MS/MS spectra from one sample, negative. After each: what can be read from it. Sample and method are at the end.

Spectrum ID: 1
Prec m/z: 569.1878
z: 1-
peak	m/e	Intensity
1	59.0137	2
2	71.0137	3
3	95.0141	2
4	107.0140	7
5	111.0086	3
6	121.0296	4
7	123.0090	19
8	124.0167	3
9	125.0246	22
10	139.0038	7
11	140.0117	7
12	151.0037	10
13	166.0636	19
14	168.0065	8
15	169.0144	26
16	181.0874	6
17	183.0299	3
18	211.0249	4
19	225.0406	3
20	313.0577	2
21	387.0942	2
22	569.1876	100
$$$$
Likely formula C26H34O14 ([M-H]-, ion C26H33O14-). CE 27.5.
Peak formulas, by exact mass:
- 569.1876 C26H33O14- (precursor)
- 387.0942 C16H19O11-
- 313.0577 C13H13O9-
- 225.0406 C10H9O6-
- 211.0249 C9H7O6-
- 183.0299 C8H7O5-
- 181.0874 C10H13O3-
- 169.0144 C7H5O5-
- 168.0065 C7H4O5-•
- 166.0636 C9H10O3-•
- 140.0117 C6H4O4-•
- 125.0246 C6H5O3-
- 121.0296 C7H5O2-
- 111.0086 C5H3O3-
- 95.0141 C5H3O2-
- 71.0137 C3H3O2-
- 59.0137 C2H3O2-
Possible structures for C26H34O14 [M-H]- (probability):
- COc1cc(CCCO)ccc1OC(CO)COC1OC(COC(=O)c2cc(O)c(O)c(O)c2)C(O)C(O)C1O (in silico): 0.15
- something else: 0.85

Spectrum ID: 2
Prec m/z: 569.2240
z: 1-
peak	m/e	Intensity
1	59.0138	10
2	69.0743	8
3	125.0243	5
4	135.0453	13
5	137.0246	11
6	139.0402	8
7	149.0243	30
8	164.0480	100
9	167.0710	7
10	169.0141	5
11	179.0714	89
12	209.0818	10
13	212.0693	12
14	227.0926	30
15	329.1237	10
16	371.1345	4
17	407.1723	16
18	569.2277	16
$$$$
Likely formula C27H38O13 ([M-H]-, ion C27H37O13-). CE 27.5.
Peak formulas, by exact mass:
- 569.2277 C27H37O13- (precursor)
- 407.1723 C21H27O8-
- 371.1345 C17H23O9-
- 329.1237 C15H21O8-
- 227.0926 C11H15O5-
- 212.0693 C10H12O5-•
- 209.0818 C11H13O4-
- 179.0714 C10H11O3-
- 169.0141 C7H5O5-
- 167.0710 C9H11O3-
- 164.0480 C9H8O3-•
- 149.0243 C8H5O3-
- 139.0402 C7H7O3-
- 137.0246 C7H5O3-
- 135.0453 C8H7O2-
- 125.0243 C6H5O3-
- 59.0138 C2H3O2-

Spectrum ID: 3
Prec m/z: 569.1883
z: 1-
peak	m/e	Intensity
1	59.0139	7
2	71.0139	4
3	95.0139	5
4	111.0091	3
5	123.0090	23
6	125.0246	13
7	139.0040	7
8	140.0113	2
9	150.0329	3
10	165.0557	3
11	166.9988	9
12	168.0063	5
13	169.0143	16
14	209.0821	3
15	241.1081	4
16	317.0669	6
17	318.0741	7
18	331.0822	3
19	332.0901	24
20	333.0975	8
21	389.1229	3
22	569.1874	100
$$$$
Likely formula C26H34O14 ([M-H]-, ion C26H33O14-). CE 27.5.
Peak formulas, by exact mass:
- 569.1874 C26H33O14- (precursor)
- 333.0975 C17H17O7-
- 332.0901 C17H16O7-•
- 331.0822 C17H15O7-
- 318.0741 C16H14O7-•
- 317.0669 C16H13O7-
- 241.1081 C12H17O5-
- 209.0821 C11H13O4-
- 169.0143 C7H5O5-
- 168.0063 C7H4O5-•
- 165.0557 C9H9O3-
- 150.0329 C8H6O3-•
- 140.0113 C6H4O4-•
- 125.0246 C6H5O3-
- 111.0091 C5H3O3-
- 95.0139 C5H3O2-
- 71.0139 C3H3O2-
- 59.0139 C2H3O2-

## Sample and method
Organism listed for the study: Callistemon rigidus
MS platform: Q Exactive
Project: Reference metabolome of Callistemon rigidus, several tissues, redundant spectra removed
